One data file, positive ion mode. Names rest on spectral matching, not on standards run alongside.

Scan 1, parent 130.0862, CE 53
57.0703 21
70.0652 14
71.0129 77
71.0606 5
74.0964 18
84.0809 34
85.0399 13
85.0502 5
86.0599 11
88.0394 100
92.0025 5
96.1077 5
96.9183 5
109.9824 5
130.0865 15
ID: C6H12NO2+; most likely C6H11NO2 as [M+H]+. No structure assigned. Estimated probability 0.93. RT = 13.6 min.
Structure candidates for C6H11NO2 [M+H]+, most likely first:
CC(C)NC(=O)C=CO (in silico) (0.09)
3-propoxyprop-2-enamide, CCCOC=CC(N)=O (0.03)
3-hydroxy-N-propylprop-2-enamide, CCCNC(=O)C=CO (0.03)
none of these (0.85)
Peak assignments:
57.0703 C4H9+ loss of C2H3NO2
70.0652 C4H8N+ loss of C2H4O2
71.0129 C3H3O2+ loss of C3H9N
74.0964 C4H12N+ loss of C2O2
84.0809 C5H10N+ loss of CH2O2
86.0599 C4H8NO+ loss of C2H4O
88.0394 C3H6NO2+ loss of C3H6
130.0865 C6H12NO2+ (precursor)

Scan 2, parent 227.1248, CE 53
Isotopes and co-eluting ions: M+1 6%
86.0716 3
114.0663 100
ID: Composition C8H15N6O2+; not identified further. Estimated probability 0.98. RT = 13.7 min.
Peak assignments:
114.0663 C4H8N3O+

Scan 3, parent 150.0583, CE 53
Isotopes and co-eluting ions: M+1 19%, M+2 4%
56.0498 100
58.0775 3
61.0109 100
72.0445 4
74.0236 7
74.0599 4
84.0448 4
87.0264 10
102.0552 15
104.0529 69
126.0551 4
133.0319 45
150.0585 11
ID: [M+H]+, C5H11NO2S, CSCCC(N)C(=O)O, Methionine [level 2]. Class: Organic acids and derivatives > Carboxylic acids and derivatives. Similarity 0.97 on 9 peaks. RT = 13.6 min.
Peak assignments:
56.0498 C3H6N+ loss of C2H6O2S
61.0109 C2H5S+ loss of C3H7NO2
74.0236 C2H4NO2+ loss of C3H8S
74.0599 C3H8NO+ loss of C2H4OS
84.0448 C4H6NO+ loss of CH6OS
87.0264 C4H7S+ loss of CH5NO2
102.0552 C4H8NO2+ loss of CH4S
104.0529 C4H10NS+ loss of CH2O2
133.0319 C5H9O2S+ loss of NH3
150.0585 C5H12NO2S+ (precursor)

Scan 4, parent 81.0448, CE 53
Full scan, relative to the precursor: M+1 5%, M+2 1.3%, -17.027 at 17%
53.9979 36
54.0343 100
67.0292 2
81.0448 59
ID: C4H5N2+; most likely C4H4N2 as [M+H]+. No structure assigned. Estimated probability 0.90. RT = 13.7 min.
Structure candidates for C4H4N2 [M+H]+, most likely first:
Pyrimidine, c1cncnc1 (0.30)
Pyrazine, c1cnccn1 (0.17)
Succinonitrile, N#CCCC#N (0.09)
Pyridazine, c1ccnnc1 (0.08)
cyclobut-3-ene-1,2-diimine, N=c1ccc1=N (0.06)
none of these (0.30)
Peak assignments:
54.0343 C3H4N+ loss of HCN
81.0448 C4H5N2+ (precursor)

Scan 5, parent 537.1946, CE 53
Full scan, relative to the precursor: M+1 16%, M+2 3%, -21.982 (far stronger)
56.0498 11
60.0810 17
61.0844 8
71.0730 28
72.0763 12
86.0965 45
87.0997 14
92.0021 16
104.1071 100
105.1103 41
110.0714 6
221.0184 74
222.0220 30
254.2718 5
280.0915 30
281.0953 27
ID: Composition C16H40N2NaO12P2+; not identified further. Class: Glycerophospholipids. Estimated probability 0.97. RT = 13.5 min.
Structure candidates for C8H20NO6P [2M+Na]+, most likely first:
Glycero-3-phosphocholine, C[N+](C)(C)CCOP(=O)([O-])OCC(O)CO (0.30)
beta-glycerylphosphocholine, C[N+](C)(C)CCOP(=O)([O-])OC(CO)CO (0.04)
none of these (0.66)
Peak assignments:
56.0498 C3H6N+
60.0810 C3H10N+
86.0965 C5H12N+
104.1071 C5H14NO+
280.0915 C8H20NNaO6P+

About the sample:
Organism or sample type: Mus musculus
Acquired on: Thermo Q Exactive Orbitrap
Study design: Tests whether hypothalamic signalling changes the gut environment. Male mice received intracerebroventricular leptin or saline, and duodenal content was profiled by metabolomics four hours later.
Time: 4 h after injection
Treatment: vehicle (saline)
Material: duodenum intestinal content
Run details: sample source: Intestinal content; treatment group: Vehicle
Study: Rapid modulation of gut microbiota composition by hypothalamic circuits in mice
